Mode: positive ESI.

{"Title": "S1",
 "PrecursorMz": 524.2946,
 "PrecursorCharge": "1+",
 "ions": [[339.287,100,"C21H39O3+"],[106.049,43,"C3H8NO3+"],[108.043,26,"C6H6NO+"],[155.009,10,"C3H8O5P+"],[109.047,7],[184.072,7,"C5H15NO4P+"],[505.992,7],[265.253,6],[413.046,5],[241.965,5],[217.266,4],[119.971,4],[306.100,4],[418.350,4],[220.076,4],[243.041,4]]}
Call: Lipid LPS 18:1 (C24H46NO9P, [M+H]+); chains and positions are not fixed. Observed at 51 s.

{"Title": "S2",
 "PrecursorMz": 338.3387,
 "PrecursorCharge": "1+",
 "ions": [[338.339,100,"precursor"],[303.302,47,"C22H39+"],[321.313,42,"C22H41O+"],[97.101,29,"C7H13+"],[111.116,23,"C8H15+"],[135.116,22,"C10H15+"],[114.091,21,"C6H12NO+"],[109.100,19,"C8H13+"],[149.131,16,"C11H17+"],[95.085,16,"C7H11+"],[121.100,14,"C9H13+"],[128.106,14,"C7H14NO+"],[301.996,13],[163.146,12,"C12H19+"],[125.095,11,"C8H13O+"],[320.165,9],[107.085,9,"C8H11+"],[139.111,9,"C9H15O+"],[156.137,8,"C9H18NO+"],[100.075,8,"C5H10NO+"],[123.116,8,"C9H15+"],[111.079,8,"C7H11O+"]]}
Call: Ion C22H44NO+, likely [M+H]+ of C22H43NO; structure open. Observed at 104 s.

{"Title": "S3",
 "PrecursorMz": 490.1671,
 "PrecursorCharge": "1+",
 "ions": [[133.064,100,"C9H9O+"],[119.085,89,"C9H11+"],[149.059,27,"C9H9O2+"],[163.038,13,"C9H7O3+"],[148.051,8],[150.066,8],[135.079,8,"C9H11O+"],[105.069,6,"C8H9+"],[120.056,6],[134.072,6],[97.028,5,"C5H5O2+"],[120.093,4],[106.077,3],[91.054,3],[147.042,3],[151.074,3],[132.056,3],[107.048,2],[233.150,2],[173.095,2],[107.085,2],[353.078,2]]}
Call: Precursor ion composition C24H28NO10+; no structure assigned. Observed at 545 s.

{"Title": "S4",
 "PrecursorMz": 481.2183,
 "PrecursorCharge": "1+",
 "ions": [[313.141,100,"C19H21O4+"],[135.079,42,"C9H11O+"],[209.116,16,"C12H17O3+"],[403.961,8],[121.027,7,"C7H5O2+"],[445.023,7],[463.036,6],[173.095,4,"C12H13O+"],[119.085,4],[161.058,3],[133.064,3],[462.952,3],[421.971,3],[405.939,3],[107.049,3],[123.043,2],[95.085,2],[191.103,2],[437.185,2],[175.112,2],[319.025,2],[271.059,1]]}
Call: Ion C28H33O7+, likely [M+H]+ of C28H32O7; structure open. Class: Benzene and substituted derivatives. Observed at 546 s.
Structure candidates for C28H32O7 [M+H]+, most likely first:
CC(C)(c1ccc(OCC(O)CO)cc1)c1ccc(OCC(O)COc2ccc(C=O)cc2)cc1 (in silico) 0.20
none of these 0.80

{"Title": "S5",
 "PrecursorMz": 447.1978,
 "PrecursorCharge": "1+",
 "ions": [[151.074,100,"C9H11O2+"],[105.069,96,"C8H9+"],[133.063,57,"C9H9O+"],[119.085,56,"C9H11+"],[353.053,38],[304.119,29],[389.806,29],[130.106,26],[205.098,26],[271.759,25],[140.133,23]]}
Call: The ion is C24H31O8+. Observed at 590 s.

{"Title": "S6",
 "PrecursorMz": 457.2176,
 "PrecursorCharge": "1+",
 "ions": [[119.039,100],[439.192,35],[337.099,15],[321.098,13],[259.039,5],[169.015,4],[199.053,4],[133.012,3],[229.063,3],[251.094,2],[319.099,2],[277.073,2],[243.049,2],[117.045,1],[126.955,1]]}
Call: Not annotated. Observed at 685 s.

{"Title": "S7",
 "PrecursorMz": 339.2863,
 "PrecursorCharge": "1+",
 "ions": [[339.287,100,"precursor"],[95.085,15,"C7H11+"],[121.100,14,"C9H13+"],[135.116,14,"C10H15+"],[97.101,12,"C7H13+"],[109.100,12,"C8H13+"],[149.131,8,"C11H17+"],[265.251,6,"C18H33O+"],[123.116,5,"C9H15+"],[107.085,5,"C8H11+"],[111.116,5,"C8H15+"],[247.240,5,"C18H31+"],[93.069,4,"C7H9+"],[163.147,4,"C12H19+"],[139.111,3,"C9H15O+"],[153.126,3,"C10H17O+"],[125.095,3,"C8H13O+"],[97.064,3,"C6H9O+"],[111.080,3,"C7H11O+"],[177.162,2,"C13H21+"],[151.147,2,"C11H19+"],[137.131,2,"C10H17+"]]}
Call: The ion is C21H39O3+. Observed at 731 s.

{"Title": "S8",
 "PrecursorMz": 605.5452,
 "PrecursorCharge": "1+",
 "ions": [[95.085,100,"C7H11+"],[605.545,95,"precursor"],[109.100,66,"C8H13+"],[97.101,53,"C7H13+"],[135.116,43,"C10H15+"],[121.100,41,"C9H13+"],[123.116,35,"C9H15+"],[111.116,29,"C8H15+"],[265.251,29,"C18H33O+"],[289.250,21,"C20H33O+"],[149.131,18,"C11H17+"],[247.240,14,"C18H31+"],[155.009,14],[137.131,13,"C10H17+"],[107.085,12,"C8H11+"],[93.069,12,"C7H9+"],[151.147,9,"C11H19+"],[267.267,9,"C18H35O+"],[165.163,8,"C12H21+"],[163.147,7,"C12H19+"],[125.132,6,"C9H17+"],[153.126,6,"C10H17O+"]]}
Call: Ion C39H73O4+, likely [M+H-H2O]+ of C39H74O5; structure open. Observed at 745 s.

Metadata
Organism: Homo sapiens
MS platform: LTQ Orbitrap Velos
Study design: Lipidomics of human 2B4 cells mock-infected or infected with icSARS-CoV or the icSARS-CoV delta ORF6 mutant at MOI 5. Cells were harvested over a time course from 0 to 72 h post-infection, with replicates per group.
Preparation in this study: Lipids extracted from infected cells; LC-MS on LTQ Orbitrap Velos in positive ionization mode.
Run details: method: lipidomics, positive ionization, LTQ Orbitrap Velos; strain: 2B4; time: 72 h post-infection; material: cells; dose: MOI 5; treatment: mock infection
Dataset: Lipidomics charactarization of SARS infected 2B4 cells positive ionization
Tags: proteomics
